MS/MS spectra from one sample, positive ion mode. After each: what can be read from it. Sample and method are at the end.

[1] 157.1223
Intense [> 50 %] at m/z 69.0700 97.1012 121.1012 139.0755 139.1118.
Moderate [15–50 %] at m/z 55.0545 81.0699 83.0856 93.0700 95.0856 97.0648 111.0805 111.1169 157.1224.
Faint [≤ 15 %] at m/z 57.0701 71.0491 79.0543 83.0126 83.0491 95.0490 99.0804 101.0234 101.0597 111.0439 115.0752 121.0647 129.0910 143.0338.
C9H17O2+; most likely C9H16O2 as [M+H]+. No structure assigned. Class: Lactones. tR 2.8 min.
Possible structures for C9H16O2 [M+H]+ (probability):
  Hept-trans-2-en-1-yl acetate, CCCCC=CCOC(C)=O (3%)
  hex-2-en-1-yl propanoate, CCCC=CCOC(=O)CC (3%)
  Delta-nonalactone, CCCCC1CCCC(=O)O1 (3%)
  Allyl hexanoate, C=CCOC(=O)CCCCC (3%)
  other (88%)
Assigned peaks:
  55.0545: C4H7+
  57.0701: C4H9+
  69.0700: C5H9+
  71.0491: C4H7O+
  79.0543: C6H7+
  81.0699: C6H9+
  83.0491: C5H7O+
  83.0856: C6H11+
  93.0700: C7H9+
  95.0490: C6H7O+
  95.0856: C7H11+
  97.0648: C6H9O+
  97.1012: C7H13+
  99.0804: C6H11O+
  101.0597: C5H9O2+
  111.0805: C7H11O+
  111.1169: C8H15+
  115.0752: C6H11O2+
  121.1012: C9H13+
  129.0910: C7H13O2+
  139.1118: C9H15O+
  157.1224: precursor

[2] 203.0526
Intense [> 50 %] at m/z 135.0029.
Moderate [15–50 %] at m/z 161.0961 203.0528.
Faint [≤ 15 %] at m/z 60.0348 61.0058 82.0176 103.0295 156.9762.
No annotation. tR 3.0 min.

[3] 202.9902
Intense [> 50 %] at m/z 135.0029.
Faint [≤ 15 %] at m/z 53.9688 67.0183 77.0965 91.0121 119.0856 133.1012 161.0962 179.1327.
No annotation. tR 3.0 min.

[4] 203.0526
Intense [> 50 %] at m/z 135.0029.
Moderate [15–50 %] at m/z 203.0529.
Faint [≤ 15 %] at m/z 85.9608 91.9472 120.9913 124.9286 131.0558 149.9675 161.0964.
No annotation. tR 3.3 min.

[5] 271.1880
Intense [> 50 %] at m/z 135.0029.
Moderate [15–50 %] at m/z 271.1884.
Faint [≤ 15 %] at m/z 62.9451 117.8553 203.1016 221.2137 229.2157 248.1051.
Unknown. tR 3.6 min.

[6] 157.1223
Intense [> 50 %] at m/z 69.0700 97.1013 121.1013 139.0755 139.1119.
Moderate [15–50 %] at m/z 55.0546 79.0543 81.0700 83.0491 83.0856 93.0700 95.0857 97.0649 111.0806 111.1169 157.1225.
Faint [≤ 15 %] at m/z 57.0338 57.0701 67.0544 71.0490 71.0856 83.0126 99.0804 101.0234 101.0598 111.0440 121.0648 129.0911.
C9H17O2+; most likely C9H16O2 as [M+H]+. No structure assigned. tR 3.5 min.
Possible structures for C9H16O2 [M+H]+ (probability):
  Hept-trans-2-en-1-yl acetate, CCCCC=CCOC(C)=O (3%)
  hex-2-en-1-yl propanoate, CCCC=CCOC(=O)CC (3%)
  Delta-nonalactone, CCCCC1CCCC(=O)O1 (3%)
  Allyl hexanoate, C=CCOC(=O)CCCCC (3%)
  other (88%)
Assigned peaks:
  55.0546: C4H7+
  57.0338: C3H5O+
  57.0701: C4H9+
  67.0544: C5H7+
  69.0700: C5H9+
  71.0490: C4H7O+
  71.0856: C5H11+
  79.0543: C6H7+
  81.0700: C6H9+
  83.0491: C5H7O+
  83.0856: C6H11+
  93.0700: C7H9+
  95.0857: C7H11+
  97.0649: C6H9O+
  97.1013: C7H13+
  99.0804: C6H11O+
  101.0598: C5H9O2+
  111.0806: C7H11O+
  111.1169: C8H15+
  121.1013: C9H13+
  129.0911: C7H13O2+
  139.1119: C9H15O+
  157.1225: precursor

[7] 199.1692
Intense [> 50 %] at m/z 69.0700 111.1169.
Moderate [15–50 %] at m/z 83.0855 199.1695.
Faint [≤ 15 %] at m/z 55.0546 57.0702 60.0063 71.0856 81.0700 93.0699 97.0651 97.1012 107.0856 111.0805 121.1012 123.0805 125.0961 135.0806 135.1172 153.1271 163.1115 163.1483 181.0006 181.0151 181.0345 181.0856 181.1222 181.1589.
The ion is C12H23O2+. tR 2.9 min.
Assigned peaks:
  55.0546: C4H7+
  57.0702: C4H9+
  69.0700: C5H9+
  71.0856: C5H11+
  81.0700: C6H9+
  83.0855: C6H11+
  93.0699: C7H9+
  97.0651: C6H9O+
  97.1012: C7H13+
  107.0856: C8H11+
  111.0805: C7H11O+
  111.1169: C8H15+
  121.1012: C9H13+
  125.0961: C8H13O+
  135.1172: C10H15+
  153.1271: C10H17O+
  163.1483: C12H19+
  181.1589: C12H21O+
  199.1695: precursor

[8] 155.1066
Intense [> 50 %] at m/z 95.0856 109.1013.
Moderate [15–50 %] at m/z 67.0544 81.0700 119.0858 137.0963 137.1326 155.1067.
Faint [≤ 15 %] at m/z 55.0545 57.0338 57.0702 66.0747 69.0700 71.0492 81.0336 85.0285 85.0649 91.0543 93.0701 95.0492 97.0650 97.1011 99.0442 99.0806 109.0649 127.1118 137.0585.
C9H15O2+; most likely C9H14O2 as [M+H]+. No structure assigned. tR 3.3 min.
Possible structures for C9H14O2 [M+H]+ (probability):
  5-pent-1-enyloxolan-2-one, CCCC=CC1CCC(=O)O1 (18%)
  other (82%)
Assigned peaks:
  55.0545: C4H7+
  57.0338: C3H5O+
  67.0544: C5H7+
  69.0700: C5H9+
  71.0492: C4H7O+
  81.0336: C5H5O+
  81.0700: C6H9+
  85.0285: C4H5O2+
  85.0649: C5H9O+
  91.0543: C7H7+
  93.0701: C7H9+
  95.0492: C6H7O+
  95.0856: C7H11+
  97.0650: C6H9O+
  97.1011: C7H13+
  99.0442: C5H7O2+
  99.0806: C6H11O+
  109.0649: C7H9O+
  109.1013: C8H13+
  119.0858: C9H11+
  127.1118: C8H15O+
  137.0963: C9H13O+
  155.1067: precursor

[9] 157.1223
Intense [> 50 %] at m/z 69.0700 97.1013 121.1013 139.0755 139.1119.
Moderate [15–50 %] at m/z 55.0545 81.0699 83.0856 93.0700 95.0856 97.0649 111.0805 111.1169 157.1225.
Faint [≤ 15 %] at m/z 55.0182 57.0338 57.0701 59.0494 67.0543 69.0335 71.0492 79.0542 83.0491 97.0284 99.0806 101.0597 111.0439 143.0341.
C9H17O2+; most likely C9H16O2 as [M+H]+. No structure assigned. tR 3.2 min.
Possible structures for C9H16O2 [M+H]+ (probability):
  Hept-trans-2-en-1-yl acetate, CCCCC=CCOC(C)=O (3%)
  hex-2-en-1-yl propanoate, CCCC=CCOC(=O)CC (3%)
  Delta-nonalactone, CCCCC1CCCC(=O)O1 (3%)
  Allyl hexanoate, C=CCOC(=O)CCCCC (3%)
  other (88%)
Assigned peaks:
  55.0182: C3H3O+
  55.0545: C4H7+
  57.0338: C3H5O+
  57.0701: C4H9+
  59.0494: C3H7O+
  67.0543: C5H7+
  69.0335: C4H5O+
  69.0700: C5H9+
  71.0492: C4H7O+
  79.0542: C6H7+
  81.0699: C6H9+
  83.0491: C5H7O+
  83.0856: C6H11+
  93.0700: C7H9+
  95.0856: C7H11+
  97.0649: C6H9O+
  97.1013: C7H13+
  99.0806: C6H11O+
  101.0597: C5H9O2+
  111.0805: C7H11O+
  111.1169: C8H15+
  121.1013: C9H13+
  139.1119: C9H15O+
  157.1225: precursor

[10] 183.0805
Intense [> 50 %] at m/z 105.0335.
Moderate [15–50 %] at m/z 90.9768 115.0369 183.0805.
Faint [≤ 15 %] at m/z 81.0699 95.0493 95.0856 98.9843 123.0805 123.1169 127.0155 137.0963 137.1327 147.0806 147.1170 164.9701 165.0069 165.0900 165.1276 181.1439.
C13H11O+; most likely C13H10O as [M+H]+. No structure assigned. tR 3.4 min.
Possible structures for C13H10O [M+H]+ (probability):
  Benzophenone, O=C(c1ccccc1)c1ccccc1 (28%)
  1-phenylhepta-3,5-diyn-1-one, CC#CC#CCC(=O)c1ccccc1 (4%)
  other (68%)
Assigned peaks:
  95.0493: C6H7O+
  105.0335: C7H5O+
  183.0805: precursor

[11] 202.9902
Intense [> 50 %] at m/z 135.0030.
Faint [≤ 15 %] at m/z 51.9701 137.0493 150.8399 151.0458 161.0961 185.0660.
Unassigned. tR 3.4 min.

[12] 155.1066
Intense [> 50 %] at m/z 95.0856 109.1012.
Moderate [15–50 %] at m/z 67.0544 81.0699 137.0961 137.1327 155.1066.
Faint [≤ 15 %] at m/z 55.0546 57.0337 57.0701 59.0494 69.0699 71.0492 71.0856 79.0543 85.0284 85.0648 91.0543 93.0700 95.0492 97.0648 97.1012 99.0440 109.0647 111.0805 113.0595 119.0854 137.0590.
C9H15O2+; most likely C9H14O2 as [M+H]+. No structure assigned. tR 3.0 min.
Possible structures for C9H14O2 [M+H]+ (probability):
  5-pent-1-enyloxolan-2-one, CCCC=CC1CCC(=O)O1 (18%)
  other (82%)
Assigned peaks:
  55.0546: C4H7+
  57.0337: C3H5O+
  57.0701: C4H9+
  67.0544: C5H7+
  69.0699: C5H9+
  71.0492: C4H7O+
  81.0699: C6H9+
  91.0543: C7H7+
  93.0700: C7H9+
  95.0492: C6H7O+
  95.0856: C7H11+
  97.0648: C6H9O+
  99.0440: C5H7O2+
  109.0647: C7H9O+
  109.1012: C8H13+
  111.0805: C7H11O+
  113.0595: C6H9O2+
  119.0854: C9H11+
  137.0961: C9H13O+
  155.1066: precursor

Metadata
Run type: blank
Method: laboratory 24
Data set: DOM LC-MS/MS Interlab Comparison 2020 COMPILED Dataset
